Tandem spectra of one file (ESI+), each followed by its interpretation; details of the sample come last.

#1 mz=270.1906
# STRONG (> 25 %)
103.075 [C5H11O2+] 147.101 [C7H15O3+]
# MEDIUM (5–25 %)
87.044 [C4H7O2+] 206.138 [C9H20NO4+] 86.060 207.122 [C9H19O5+] 253.106 235.096
# WEAK (≤ 5 %)
252.124 207.101 189.091 235.132 175.096 163.096 217.086 221.138
Call: Likely formula C11H24O6 ([M+NH4]+, ion C11H28NO6+). Class: Organooxygen compounds. (p = 0.96). Elutes at 4.1 min.
Ranked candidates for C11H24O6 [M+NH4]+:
  1,1-dimethoxy-2-[2-[2-(2-methoxyethoxy)ethoxy]ethoxy]ethane, COCCOCCOCCOCC(OC)OC: 0.33
  2,5,8,11,14-Pentaoxahexadecan-16-ol, COCCOCCOCCOCCOCCO: 0.31
  not listed: 0.36

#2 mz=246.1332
# STRONG (> 25 %)
169.086 [C9H13O3+] 229.107 [C11H17O5+] 183.101 [C10H15O3+] 211.096 [C11H15O4+]
# MEDIUM (5–25 %)
165.091 [C10H13O2+] 193.085 [C11H13O3+] 211.132 215.106 141.091 [C8H13O2+] 193.122 99.044 [C5H7O2+] 151.075 [C9H11O2+] 123.080 [C8H11O+]
# WEAK (≤ 5 %)
228.065 133.101 137.096 95.085 151.111
Call: Composition C11H20NO5+; not identified further. (p = 1.00). Elutes at 4.2 min.

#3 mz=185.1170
# STRONG (> 25 %)
121.101 125.059 [C7H9O2+] 167.106 [C10H15O2+] 107.085 [C8H11+] 139.111 [C9H15O+] 97.065 [C6H9O+] 81.070 [C6H9+] 125.096 [C8H13O+] 93.070 [C7H9+] 149.096 [C10H13O+] 109.065 [C7H9O+]
# MEDIUM (5–25 %)
123.116 [C9H15+] 79.054 [C6H7+] 95.085 [C7H11+] 111.080 [C7H11O+] 185.116 [precursor] 85.065 [C5H9O+] 95.049 [C6H7O+]
Call: Likely formula C10H16O3 ([M+H]+, ion C10H17O3+). (p = 0.91). Elutes at 4.3 min.

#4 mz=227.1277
# STRONG (> 25 %)
149.096 [C10H13O+] 167.106 [C10H15O2+] 209.117 [C12H17O3+] 191.106 [C12H15O2+] 163.111 [C11H15O+] 107.085 [C8H11+] 145.101 121.101 99.044 [C5H7O2+] 131.085 [C10H11+] 167.070 [C9H11O3+]
# MEDIUM (5–25 %)
135.080 [C9H11O+] 165.089 114.091 105.070 [C8H9+] 109.065 [C7H9O+] 163.075 [C10H11O2+] 181.086 [C10H13O3+]
Call: Likely formula C12H18O4 ([M+H]+, ion C12H19O4+). (p = 0.91). Elutes at 4.3 min.

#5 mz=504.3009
# STRONG (> 25 %)
99.044 [C5H7O2+]
# MEDIUM (5–25 %)
117.054 [C5H9O3+] 89.060 [C4H9O2+] 133.086 161.081 [C7H13O4+]
# WEAK (≤ 5 %)
87.044 469.263 205.107 177.112
Call: Likely formula C21H42O12 ([M+NH4]+, ion C21H46NO12+). Class: Carboxylic acids and derivatives. (p = 0.94). Elutes at 4.3 min.
Ranked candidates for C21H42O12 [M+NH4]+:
  O=C(O)CCOCCOCCOCCOCCOCCOCCOCCOCCOCCO: 0.26
  O=C(CCOCCOCCOCCOCCOCCOCCOCCOCCO)OCCO (in silico): 0.07
  not listed: 0.67

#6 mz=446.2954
# STRONG (> 25 %)
103.075 [C5H11O2+] 89.060 [C4H9O2+] 133.086 147.101 [C7H15O3+]
# MEDIUM (5–25 %)
177.112 [C8H17O4+] 429.268 [C19H41O10+] 87.044 [C4H7O2+]
# WEAK (≤ 5 %)
393.155 221.138 117.091 347.148 375.143 131.070 365.118 411.169
Call: Likely formula C19H40O10 ([M+NH4]+, ion C19H44NO10+). Class: Organooxygen compounds. (p = 0.97). Elutes at 4.4 min.
Ranked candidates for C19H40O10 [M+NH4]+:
  nonaethylene glycol monomethyl ether, COCCOCCOCCOCCOCCOCCOCCOCCOCCO: 0.50
  not listed: 0.50

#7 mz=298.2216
# STRONG (> 25 %)
147.101 [C7H15O3+] 103.075 [C5H11O2+] 281.195 [C13H29O6+]
# MEDIUM (5–25 %)
165.112 [C7H17O4+] 263.127 89.060 [C4H9O2+]
# WEAK (≤ 5 %)
205.143 [C10H21O4+] 117.091 [C6H13O2+] 281.138 87.044 133.086 245.117 217.122 85.065 223.153 263.091 281.101
Call: Likely formula C13H28O6 ([M+NH4]+, ion C13H32NO6+). Class: Organooxygen compounds. (p = 0.99). Elutes at 4.4 min.

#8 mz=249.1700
# STRONG (> 25 %)
115.075 [C6H11O2+] 97.065 [C6H9O+]
# MEDIUM (5–25 %)
175.087 157.049 75.044 [C3H7O2+] 117.091 [C6H13O2+] 231.063 149.096 [C10H13O+] 203.106
# WEAK (≤ 5 %)
147.091 133.086 231.102 189.127 161.096 [C11H13O+] 109.065 [C7H9O+] 133.049 [C5H9O4+] 231.139 189.090
Call: Likely formula C12H24O5 ([M+H]+, ion C12H25O5+). (p = 0.95). Elutes at 4.4 min.

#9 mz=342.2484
# STRONG (> 25 %)
133.086 89.060 [C4H9O2+] 103.075 [C5H11O2+] 307.116
# MEDIUM (5–25 %)
117.054 [C5H9O3+] 325.221 [C15H33O7+] 147.101 [C7H15O3+] 325.127 191.127 261.111 289.106 279.122 289.142 307.153 117.091 [C6H13O2+] 87.044 [C4H7O2+] 215.106 243.101
Call: Likely formula C15H32O7 ([M+NH4]+, ion C15H36NO7+). Class: Organooxygen compounds. (p = 0.97). Elutes at 4.5 min.

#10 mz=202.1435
# STRONG (> 25 %)
167.106 [C10H15O2+] 149.096 [C10H13O+] 107.085 [C8H11+]
# MEDIUM (5–25 %)
121.101 185.117 [C10H17O3+] 109.065 [C7H9O+] 139.111 [C9H15O+]
# WEAK (≤ 5 %)
105.070 93.070 131.085 95.085
Call: Likely formula C10H16O3 ([M+NH4]+, ion C10H20NO3+). Class: Lactones. (p = 0.99). Elutes at 4.5 min.
Ranked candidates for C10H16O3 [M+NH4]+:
  CC(=O)CCCCC1CCC(=O)O1 (in silico): 0.17
  CC(=O)CCC1CC(=O)OC1(C)C: 0.03
  6,6-dimethyl-5-(2-oxopropyl)oxan-2-one, CC(=O)CC1CCC(=O)OC1(C)C: 0.03
  not listed: 0.77

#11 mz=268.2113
# STRONG (> 25 %)
117.091 [C6H13O2+] 251.185 [C12H27O5+]
# MEDIUM (5–25 %)
175.133 [C9H19O3+] 250.145 233.117 251.128 250.109 117.054 [C5H9O3+] 233.081 232.139 99.044 [C5H7O2+] 236.127 191.106 135.101 [C6H15O3+]
# WEAK (≤ 5 %)
115.075 [C6H11O2+] 99.080 [C6H11O+] 107.085 [C8H11+] 190.132
Call: Likely formula C12H26O5 ([M+NH4]+, ion C12H30NO5+). Class: Organooxygen compounds. (p = 0.93). Elutes at 4.6 min.
Ranked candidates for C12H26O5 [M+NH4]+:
  3-[3-[3-(3-hydroxypropoxy)propoxy]propoxy]propan-1-ol, OCCCOCCCOCCCOCCCO: 0.22
  CC(O)COCC(C)OC(C)COCC(C)O: 0.10
  CC(O)COC(C)COCC(C)OCC(C)O: 0.03
  not listed: 0.65

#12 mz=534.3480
# STRONG (> 25 %)
89.060 [C4H9O2+] 133.086
# MEDIUM (5–25 %)
177.112 [C8H17O4+] 87.044 [C4H7O2+]
# WEAK (≤ 5 %)
131.070 [C6H11O3+] 517.320 [C23H49O12+] 175.096 221.138 283.175 147.101 103.075
Call: Likely formula C23H48O12 ([M+NH4]+, ion C23H52NO12+). (p = 0.99). Elutes at 4.6 min.
Ranked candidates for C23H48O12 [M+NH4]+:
  CC(O)COCCOCCOCCOCCOCCOCCOCCOCCOCCOCCO: 0.30
  COCCOCCOCCOCCOCCOCCOCCOCCOCCOCCOCCO: 0.28
  OCCCOCCOCCOCCOCCOCCOCCOCCOCCOCCOCCO: 0.12
  CC(CO)OCCOCCOCCOCCOCCOCCOCCOCCOCCOCCO (in silico): 0.03
  not listed: 0.27

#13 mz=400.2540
# STRONG (> 25 %)
89.060 [C4H9O2+] 127.075 [C7H11O2+] 133.086 87.044 [C4H7O2+] 177.112 [C8H17O4+] 365.217 [C17H33O8+]
# MEDIUM (5–25 %)
400.251 [precursor] 101.060 [C5H9O2+] 365.160 347.149 365.122 131.070 [C6H11O3+] 319.117 319.154 329.138 337.127 83.049 [C5H7O+] 301.143
Call: Likely formula C17H34O9 ([M+NH4]+, ion C17H38NO9+). (p = 0.97). Elutes at 4.6 min.

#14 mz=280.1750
# STRONG (> 25 %)
131.070 [C6H11O3+] 115.075 [C6H11O2+] 75.044 [C3H7O2+] 133.086
# MEDIUM (5–25 %)
103.075 [C5H11O2+] 97.065 [C6H9O+] 263.149 [C12H23O6+] 262.144 262.108 191.127 [C9H19O4+] 245.118 263.127 85.065 [C5H9O+]
# WEAK (≤ 5 %)
262.180 234.112 234.148 245.081 263.091
Call: Likely formula C12H22O6 ([M+NH4]+, ion C12H26NO6+). (p = 0.98). Elutes at 4.6 min.

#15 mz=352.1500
# STRONG (> 25 %)
248.139 [C13H18N3O2+] 352.149 [precursor] 334.138 [C16H20N3O5+]
# MEDIUM (5–25 %)
164.070 [C9H10NO2+] 97.076 [C5H9N2+] 216.113 [C12H14N3O+] 190.086 [C11H12NO2+] 139.050 [C6H7N2O2+]
# WEAK (≤ 5 %)
317.138 85.076 292.128 83.060 335.148
Call: Likely formula C16H21N3O6 ([M+H]+, ion C16H22N3O6+). (p = 0.75). Elutes at 4.6 min.

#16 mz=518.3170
# STRONG (> 25 %)
89.060 [C4H9O2+] 133.086 103.039 [C4H7O3+] 87.044 [C4H7O2+]
# MEDIUM (5–25 %)
177.112 [C8H17O4+] 415.253 [C18H39O10+] 113.059 [C6H9O2+] 131.070 [C6H11O3+] 483.278 [C22H43O11+] 147.065 [C6H11O4+] 175.096 [C8H15O4+]
# WEAK (≤ 5 %)
103.075 221.137 99.044 518.313 [precursor] 447.347 95.049 219.122
Call: Likely formula C22H44O12 ([M+NH4]+, ion C22H48NO12+). Class: Carboxylic acids and derivatives. (p = 0.90). Elutes at 4.6 min.
Ranked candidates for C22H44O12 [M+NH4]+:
  CCOC(=O)COCCOCCOCCOCCOCCOCCOCCOCCOCCO (in silico): 0.20
  COC(=O)CCOCCOCCOCCOCCOCCOCCOCCOCCOCCO: 0.03
  not listed: 0.77

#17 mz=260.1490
# STRONG (> 25 %)
207.101 [C12H15O3+] 243.122 [C12H19O5+] 183.101 [C10H15O3+] 214.988 225.112 [C12H17O4+] 179.106 [C11H15O2+]
# MEDIUM (5–25 %)
165.091 [C10H13O2+] 161.096 [C11H13O+] 242.081 147.080 [C10H11O+] 119.085 [C9H11+] 123.080 [C8H11O+] 99.044 [C5H7O2+] 225.147 207.135 189.091 [C12H13O2+] 134.072 [C9H10O+•] 169.086 [C9H13O3+]
Call: Composition C12H22NO5+; not identified further. (p = 1.00). Elutes at 4.6 min.

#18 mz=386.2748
# STRONG (> 25 %)
89.060 [C4H9O2+] 133.086
# MEDIUM (5–25 %)
103.075 [C5H11O2+] 195.122 [C8H19O5+] 147.101 [C7H15O3+] 117.091 [C6H13O2+] 351.146 369.248 [C17H37O8+] 177.112 [C8H17O4+] 333.135 305.140 253.164 [C11H25O6+] 369.154 287.129 191.128 [C9H19O4+] 333.171 87.044 [C4H7O2+] 323.151
Call: Likely formula C17H36O8 ([M+NH4]+, ion C17H40NO8+). Class: Organooxygen compounds. (p = 0.95). Elutes at 4.7 min.
Ranked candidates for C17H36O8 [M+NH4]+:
  CC(CO)OCC(C)OCC(C)OCCOCCOCCOCCO (in silico): 0.16
  not listed: 0.84

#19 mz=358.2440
# STRONG (> 25 %)
103.075 [C5H11O2+] 147.101 [C7H15O3+] 89.060 [C4H9O2+]
# MEDIUM (5–25 %)
323.148 358.239 [precursor] 305.138 87.044 [C4H7O2+] 323.112 133.086 277.143 259.132 287.127 277.107 341.159 294.191 [C13H28NO6+] 305.101 341.122 295.117
Call: Likely formula C15H32O8 ([M+NH4]+, ion C15H36NO8+). (p = 0.94). Elutes at 4.8 min.
Ranked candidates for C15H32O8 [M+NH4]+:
  COCCOCCOCCOCCOCCOCCOCCO: 0.12
  COCCOCCOCCOCOCCOCCOCCOC: 0.08
  not listed: 0.80

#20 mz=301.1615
# STRONG (> 25 %)
163.072 [C6H7N6+]
# MEDIUM (5–25 %)
225.109 [C8H13N6O2+] 177.088 195.099 [C7H11N6O+] 165.088 [C6H9N6+] 239.125 [C9H15N6O2+]
# WEAK (≤ 5 %)
207.099
Call: Likely formula C11H20N6O4 ([M+H]+, ion C11H21N6O4+). (p = 0.94). Elutes at 4.8 min.
Ranked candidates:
  COCNc1nc(N(CO)COC)nc(N(CO)COC)n1 as [M+H-H2O]+: 0.18
  COCNc1nc(NC(C)=O)nc(N(COC)COC)n1 as [M+H]+: 0.07
  COCN(CO)c1nc(NCO)nc(N(COC)COC)n1 as [M+H-H2O]+: 0.06
  COCNc1nc(N(C)COC)nc(N(C=O)COC)n1 as [M+H]+: 0.04
  not listed: 0.65

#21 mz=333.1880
# STRONG (> 25 %)
163.073 [C6H7N6+] 225.109
# MEDIUM (5–25 %)
195.099 239.125 [C9H15N6O2+] 177.088 [C7H9N6+] 165.088 [C6H9N6+]
# WEAK (≤ 5 %)
207.099 283.135 151.112 133.101 93.070 111.080 271.152
Call: Likely formula C12H24N6O5 ([M+H]+, ion C12H25N6O5+). (p = 0.96). Elutes at 4.8 min.
Ranked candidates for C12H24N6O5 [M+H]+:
  COCN(COC)c1nc(NCO)nc(N(COC)COC)n1: 0.47
  COCNc1nc(N(CO)COC)nc(N(COC)COC)n1: 0.30
  not listed: 0.23

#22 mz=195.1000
# STRONG (> 25 %)
149.096 [C10H13O+] 177.091 [C11H13O2+] 195.101 [precursor] 107.085 [C8H11+] 131.085 [C10H11+] 135.080 [C9H11O+] 135.117 93.070 [C7H9+] 121.101
# MEDIUM (5–25 %)
91.054 [C7H7+] 133.101 81.070 [C6H9+] 119.085 [C9H11+] 177.127 105.070 [C8H9+] 121.065 [C8H9O+] 137.096 [C9H13O+] 95.085 [C7H11+]
Call: Composition C11H15O3+; not identified further. (p = 0.92). Elutes at 4.9 min.

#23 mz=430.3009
# STRONG (> 25 %)
89.060 [C4H9O2+] 133.086
# MEDIUM (5–25 %)
239.149 [C10H23O6+] 117.091 [C6H13O2+] 103.075 [C5H11O2+] 147.101 [C7H15O3+] 177.112 [C8H17O4+] 413.273 [C19H41O9+] 377.160 87.044 [C4H7O2+] 395.170 331.154 395.131 359.148 191.128 [C9H19O4+] 297.190 [C13H29O7+] 349.165 349.127
Call: Likely formula C19H40O9 ([M+NH4]+, ion C19H44NO9+). (p = 0.93). Elutes at 4.9 min.

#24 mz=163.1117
# STRONG (> 25 %)
163.111 [precursor] 145.101 121.101 93.070 [C7H9+]
# MEDIUM (5–25 %)
119.085 [C9H11+] 81.070 [C6H9+] 107.085 [C8H11+] 127.075 105.070 [C8H9+] 79.054 [C6H7+] 109.065 [C7H9O+] 117.070 [C9H9+] 135.116 [C10H15+] 135.080 [C9H11O+] 91.054 [C7H7+]
# WEAK (≤ 5 %)
130.077 121.065 [C8H9O+] 95.049 [C6H7O+]
Call: Composition C11H15O+; not identified further. (p = 1.00). Elutes at 5.0 min.

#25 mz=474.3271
# STRONG (> 25 %)
89.060 [C4H9O2+] 133.086
# MEDIUM (5–25 %)
177.112 [C8H17O4+] 283.174 [C12H27O7+] 147.101 [C7H15O3+] 117.091 [C6H13O2+] 103.075 [C5H11O2+] 87.044 [C4H7O2+] 457.300 [C21H45O10+] 191.128 [C9H19O4+] 101.060 [C5H9O2+] 341.216 [C15H33O8+]
# WEAK (≤ 5 %)
447.347 175.133 95.049 99.044 131.070 109.065
Call: Likely formula C21H44O10 ([M+NH4]+, ion C21H48NO10+). Class: Organooxygen compounds. (p = 0.97). Elutes at 5.1 min.
Ranked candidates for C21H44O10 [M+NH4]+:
  CC(CO)OCC(C)OCC(C)OCCOCCOCCOCCOCCOCCO (in silico): 0.15
  CC(O)COC(C)COC(C)COCCOCCOCCOCCOCCOCCO (in silico): 0.04
  not listed: 0.81

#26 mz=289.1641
# STRONG (> 25 %)
217.122 [C14H17O2+] 235.132 [C14H19O3+] 121.065 [C8H9O+] 253.143 [C14H21O4+] 193.122 [C12H17O2+] 147.117 [C11H15+] 199.111 [C14H15O+] 175.111 [C12H15O+] 211.132 [C12H19O3+] 189.127 [C13H17O+] 95.085 [C7H11+]
# MEDIUM (5–25 %)
109.065 [C7H9O+] 139.075 [C8H11O2+] 93.070 [C7H9+] 169.122 [C10H17O2+] 97.065 [C6H9O+] 81.070 [C6H9+] 207.138 [C13H19O2+]
Call: Likely formula C14H24O6 ([M+H]+, ion C14H25O6+). (p = 0.99). Elutes at 5.1 min.
Ranked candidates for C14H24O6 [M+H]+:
  3,10-dihydroxy-4,9-dimethyldodec-6-enedioic acid, CC(CC=CCC(C)C(O)CC(=O)O)C(O)CC(=O)O: 0.30
  not listed: 0.70

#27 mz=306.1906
# STRONG (> 25 %)
217.122 [C14H17O2+] 235.132 [C14H19O3+] 253.143 [C14H21O4+] 121.065 [C8H9O+] 193.122 [C12H17O2+] 211.132 [C12H19O3+] 199.111 147.116 [C11H15+]
# MEDIUM (5–25 %)
175.111 [C12H15O+] 189.127 [C13H17O+] 95.085 [C7H11+] 207.138 [C13H19O2+] 109.065 [C7H9O+] 139.075 [C8H11O2+] 169.122 [C10H17O2+] 93.070 [C7H9+] 159.065 [C7H11O4+] 229.143 [C12H21O4+]
Call: Likely formula C14H24O6 ([M+NH4]+, ion C14H28NO6+). (p = 0.99). Elutes at 5.1 min.
Ranked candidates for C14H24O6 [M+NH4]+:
  3,10-dihydroxy-4,9-dimethyldodec-6-enedioic acid, CC(CC=CCC(C)C(O)CC(=O)O)C(O)CC(=O)O: 0.29
  not listed: 0.71

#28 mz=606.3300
# STRONG (> 25 %)
103.039 [C4H7O3+] 117.054 [C5H9O3+] 87.044 [C4H7O2+] 89.060 [C4H9O2+] 133.086
# MEDIUM (5–25 %)
131.070 [C6H11O3+] 177.112 [C8H17O4+] 161.081 [C7H13O4+] 147.065 [C6H11O4+] 210.102 147.044 [C9H7O2+] 103.075 [C5H11O2+] 191.091 [C8H15O5+]
# WEAK (≤ 5 %)
117.091 [C6H13O2+] 235.117 109.065 207.122 137.059
Call: Likely formula C25H48O15 ([M+NH4]+, ion C25H52NO15+). (p = 0.95). Elutes at 5.2 min.

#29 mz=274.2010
# STRONG (> 25 %)
274.201 [precursor] 214.180 [C12H24NO2+] 116.070 [C5H10NO2+] 102.055 [C4H8NO2+]
# MEDIUM (5–25 %)
239.128 193.122 [C12H17O2+] 221.117 257.138 162.076 [C6H12NO4+] 211.133 [C12H19O3+] 179.106 [C11H15O2+] 99.044 [C5H7O2+] 84.044 [C4H6NO+] 133.101 175.112 [C12H15O+] 203.106
# WEAK (≤ 5 %)
256.097 161.096 [C11H13O+]
Call: Likely formula C14H27NO4 ([M+H]+, ion C14H28NO4+). (p = 0.92). Elutes at 5.2 min.
Ranked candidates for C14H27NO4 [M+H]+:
  3-[2-carboxyethyl(octyl)amino]propanoic acid, CCCCCCCCN(CCC(=O)O)CCC(=O)O: 0.36
  3-[2-carboxyethyl(2-ethylhexyl)amino]propanoic acid, CCCCC(CC)CN(CCC(=O)O)CCC(=O)O: 0.18
  not listed: 0.46
